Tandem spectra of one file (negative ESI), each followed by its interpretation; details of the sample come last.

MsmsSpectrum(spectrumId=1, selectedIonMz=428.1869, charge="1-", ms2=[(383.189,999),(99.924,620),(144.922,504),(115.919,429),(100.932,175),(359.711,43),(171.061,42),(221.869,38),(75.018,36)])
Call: Unknown. Retention time: 8.3 min. CE 21.5.

MsmsSpectrum(spectrumId=2, selectedIonMz=794.4981, charge="1-", ms2=[(279.233,999,"C18H31O2-"),(734.478,729,"C41H69NO8P- (C2H4O2 lost)"),(247.170,281,"C16H23O2-"),(472.247,70,"C23H39NO7P-"),(213.890,41),(745.401,40),(478.486,37),(387.843,36)])
Call: [M+HCOO]- of PC 16:4_18:2, C42H72NO8P (rule-based lipid annotation). Retention time: 8.5 min. CE 21.5.

MsmsSpectrum(spectrumId=3, selectedIonMz=736.4926, charge="1-", ms2=[(736.492,999,"C41H71NO8P- precursor"),(277.217,800,"C18H29O2-"),(279.233,729,"C18H31O2-"),(458.266,56),(152.995,52),(236.889,41),(370.018,39),(234.822,39),(159.958,38),(254.887,37)])
Call: Likely formula C41H72NO8P ([M-H]-, ion C41H71NO8P-). Retention time: 8.5 min. CE 21.5.

MsmsSpectrum(spectrumId=4, selectedIonMz=536.3719, charge="1-", ms2=[(536.372,999,"C27H55NO7P- precursor"),(339.327,780,"C22H43O2- (C5H12NO5P lost)"),(70.935,55),(196.037,51,"C5H11NO5P-"),(339.369,20),(214.049,18)])
Call: Fragments are those of a lysophosphatidylethanolamine. Mass fits LPE 22:0, C27H56NO7P, as [M-H]-. The spectrum gives chain length, not branching or attachment site. Retention time: 8.5 min. CE 21.5.

MsmsSpectrum(spectrumId=5, selectedIonMz=624.4249, charge="1-", ms2=[(564.403,999,"C29H59NO7P- (C2H4O2 lost)"),(339.327,266,"C22H43O2-"),(268.980,29),(584.377,27),(411.372,27),(147.185,25),(359.941,24)])
Call: Lipid: LPC 22:0 (C30H62NO7P, [M+HCOO]-). Branching and the place of the chain on the backbone are not determined. Retention time: 8.6 min. CE 21.5.

MsmsSpectrum(spectrumId=6, selectedIonMz=706.4454, charge="1-", ms2=[(279.233,999,"C18H31O2-"),(247.170,333,"C16H23O2-"),(706.446,223,"C39H65NO8P- precursor"),(71.060,82),(444.216,49,"C21H35NO7P-"),(196.037,36),(279.264,31),(203.179,28),(279.201,25)])
Call: Fragments are those of a phosphatidylethanolamine. Mass fits PE 16:4_18:2, C39H66NO8P, as [M-H]-. Double-bond positions are not determined. Retention time: 8.8 min. CE 21.5.

MsmsSpectrum(spectrumId=7, selectedIonMz=794.4970, charge="1-", ms2=[(247.170,999,"C16H23O2-"),(734.477,910,"C41H69NO8P- (C2H4O2 lost)"),(279.233,733,"C18H31O2-"),(71.061,250),(504.309,112,"C25H47NO7P-"),(702.595,52),(472.250,51),(492.572,50),(246.865,44),(133.930,40),(155.853,40),(60.996,39),(107.912,38)])
Call: Head-group and chain ions give phosphatidylcholine: PC 16:4_18:2, C42H72NO8P, [M+HCOO]-. Retention time: 8.8 min. CE 21.5.

MsmsSpectrum(spectrumId=8, selectedIonMz=736.4922, charge="1-", ms2=[(736.493,999,"C41H71NO8P- precursor"),(279.233,679,"C18H31O2-"),(277.217,515,"C18H29O2-"),(152.994,99),(456.250,30),(458.266,23),(279.207,20),(724.780,20),(708.304,19),(628.921,18),(220.163,18),(66.007,16)])
Call: Likely formula C41H72NO8P ([M-H]-, ion C41H71NO8P-). Retention time: 8.8 min. CE 21.5.

MsmsSpectrum(spectrumId=9, selectedIonMz=536.3719, charge="1-", ms2=[(536.372,999,"C27H55NO7P- precursor"),(339.327,808,"C22H43O2- (C5H12NO5P lost)"),(196.037,67,"C5H11NO5P-"),(339.370,29),(302.041,24),(214.049,24),(263.288,23),(339.286,21),(58.039,20),(229.000,19),(156.834,18),(55.000,18)])
Call: [M-H]- of LPE 22:0, C27H56NO7P (rule-based lipid annotation). The spectrum gives chain length, not branching or attachment site. Retention time: 8.9 min. CE 21.5.

MsmsSpectrum(spectrumId=10, selectedIonMz=796.5137, charge="1-", ms2=[(736.493,999,"C41H71NO8P- (C2H4O2 lost)"),(277.217,669,"C18H29O2-"),(251.201,371,"C16H27O2-"),(279.233,246,"C18H31O2-"),(249.186,109,"C16H25O2-"),(745.337,65),(703.722,63),(160.997,57),(502.296,57),(574.096,56),(380.170,54),(145.088,48,"C7H13O3-")])
Call: Fragments are those of a phosphatidylcholine. Mass fits PC 16:2_18:3, C42H74NO8P, as [M+HCOO]-. Retention time: 9.0 min. CE 21.5.

MsmsSpectrum(spectrumId=11, selectedIonMz=550.3871, charge="1-", ms2=[(550.388,999,"C28H57NO7P- precursor"),(353.342,903,"C23H45O2- (C5H12NO5P lost)"),(216.252,47),(388.135,42),(110.963,40),(422.273,40),(196.036,39),(167.913,36)])
Call: lysophosphatidylethanolamine; LPE 23:0; C28H58NO7P; [M-H]-. Retention time: 9.3 min. CE 21.5.

MsmsSpectrum(spectrumId=12, selectedIonMz=638.4400, charge="1-", ms2=[(578.419,999,"C30H61NO7P- (C2H4O2 lost)"),(353.341,237),(355.383,35),(79.037,33),(52.055,31),(253.094,29),(136.882,28)])
Call: Fragments are those of a lysophosphatidylcholine. Mass fits LPC 23:0, C31H64NO7P, as [M+HCOO]-. Branching and the place of the chain on the backbone are not determined. Retention time: 9.3 min. CE 21.5.

MsmsSpectrum(spectrumId=13, selectedIonMz=822.5293, charge="1-", ms2=[(762.508,999,"C43H73NO8P- (C2H4O2 lost)"),(275.202,594,"C18H27O2-"),(279.232,505,"C18H31O2-"),(277.217,143,"C18H29O2-"),(806.031,58),(794.291,49),(321.400,47),(224.960,46),(258.082,43),(259.304,42),(72.036,41),(202.943,37)])
Call: Head-group and chain ions give phosphatidylcholine: PC 18:2_18:4, C44H76NO8P, [M+HCOO]-. Retention time: 9.3 min. CE 21.5.

MsmsSpectrum(spectrumId=14, selectedIonMz=855.5027, charge="1-", ms2=[(855.503,999,"C45H76O13P- precursor"),(95.059,51),(241.012,47,"C6H10O8P-"),(413.210,39,"C21H34O6P-"),(575.264,35),(279.232,34,"C18H31O2-"),(577.279,28,"C27H46O11P-"),(277.216,25),(415.225,24,"C21H36O6P-"),(219.253,20),(163.917,19),(219.048,17),(478.583,17),(418.174,16,"C33H22-•"),(133.937,14),(268.718,13),(268.233,13)])
Call: PI 18:2_18:3, C45H77O13P, [M-H]-; phosphatidylinositol by its class-specific fragments. Double-bond positions are not determined. Retention time: 9.4 min. CE 21.5.

MsmsSpectrum(spectrumId=15, selectedIonMz=708.4611, charge="1-", ms2=[(279.233,999,"C18H31O2-"),(277.217,982,"C18H29O2-"),(708.461,667,"C39H67NO8P- precursor"),(251.201,628,"C16H27O2-"),(249.185,352,"C16H25O2-"),(373.041,102),(541.387,88,"C27H58O8P- (C12H9N lost)"),(84.070,84),(180.839,76)])
Call: Likely formula C39H68NO8P ([M-H]-, ion C39H67NO8P-). Retention time: 9.4 min. CE 21.5.

MsmsSpectrum(spectrumId=16, selectedIonMz=738.5076, charge="1-", ms2=[(279.233,999,"C18H31O2-"),(738.508,841,"C41H73NO8P- precursor"),(82.058,49),(152.995,38),(548.722,37),(506.558,31),(366.712,26)])
Call: Likely formula C41H74NO8P ([M-H]-, ion C41H73NO8P-). Retention time: 9.4 min. CE 21.5.

MsmsSpectrum(spectrumId=17, selectedIonMz=550.3877, charge="1-", ms2=[(550.388,999,"C28H57NO7P- precursor"),(353.342,732,"C23H45O2- (C5H12NO5P lost)"),(69.099,477),(69.095,112),(196.037,60),(305.856,24),(357.011,22),(122.113,21),(52.998,20)])
Call: LPE 23:0, C28H58NO7P, [M-H]-; lysophosphatidylethanolamine by its class-specific fragments. The spectrum gives chain length, not branching or attachment site. Retention time: 9.4 min. CE 21.5.

MsmsSpectrum(spectrumId=18, selectedIonMz=822.5290, charge="1-", ms2=[(277.217,999,"C18H29O2-"),(762.508,743,"C43H73NO8P- (C2H4O2 lost)"),(502.295,58,"C25H45NO7P-"),(275.202,32),(279.232,24),(484.285,22)])
Call: [M+HCOO]- of PC 18:3_18:3, C44H76NO8P (rule-based lipid annotation). Double-bond positions are not determined. Retention time: 9.6 min. CE 21.5.

MsmsSpectrum(spectrumId=19, selectedIonMz=734.4767, charge="1-", ms2=[(277.217,999,"C18H29O2-"),(279.232,592,"C18H31O2-"),(734.476,525,"C41H69NO8P- precursor"),(275.201,457,"C18H27O2-"),(474.263,95,"C23H41NO7P-"),(607.750,41),(210.091,35)])
Call: Likely formula C41H70NO8P ([M-H]-, ion C41H69NO8P-). Retention time: 9.6 min. CE 21.5.

MsmsSpectrum(spectrumId=20, selectedIonMz=691.4338, charge="1-", ms2=[(277.217,999,"C18H29O2-"),(413.210,916,"C21H34O6P-"),(691.437,404,"C39H64O8P- precursor"),(431.221,341,"C21H36O7P-"),(152.995,303),(78.957,195),(219.270,137),(219.253,89),(630.375,82),(561.634,81),(572.656,81),(310.664,78),(216.793,74),(203.829,70),(155.983,65),(60.946,64)])
Call: phosphatidic acid; PA 18:3_18:3; C39H65O8P; [M-H]-. Chain lengths come from the fragments; sn-positions and double-bond positions are open. Retention time: 9.8 min. CE 21.5.

MsmsSpectrum(spectrumId=21, selectedIonMz=822.5287, charge="1-", ms2=[(762.508,999,"C43H73NO8P- (C2H4O2 lost)"),(277.217,564,"C18H29O2-"),(275.202,451,"C18H27O2-"),(279.233,199,"C18H31O2-"),(536.316,53),(709.107,52),(289.760,43),(105.066,43),(466.234,41),(263.067,41)])
Call: [M+HCOO]- of PC 36:6, C44H76NO8P (rule-based lipid annotation). Sum composition; the individual chains are not resolved. Retention time: 9.8 min. CE 21.5.

MsmsSpectrum(spectrumId=22, selectedIonMz=767.4863, charge="1-", ms2=[(767.486,999,"C42H72O10P- precursor"),(277.217,463,"C18H29O2-"),(279.233,431,"C18H31O2-"),(152.994,65),(338.338,46),(109.921,44),(672.763,44),(489.079,42)])
Call: phosphatidylglycerol (or its isomer BMP); PG 18:2_18:3; C42H73O10P; [M-H]-. Retention time: 9.8 min. CE 21.5.

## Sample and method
Source: Solanum lycopersicum
Mass spectrometer: Thermo Q Exactive Plus Orbitrap
Study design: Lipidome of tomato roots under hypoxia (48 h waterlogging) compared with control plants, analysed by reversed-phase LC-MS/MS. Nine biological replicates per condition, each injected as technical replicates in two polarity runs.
This injection: extract: isopropanol/chloroform/methanol lipid extraction; strain: Moneymaker; method: C30 reversed phase, negative mode; material: roots; treatment: hypoxia (48 h waterlogging)
Data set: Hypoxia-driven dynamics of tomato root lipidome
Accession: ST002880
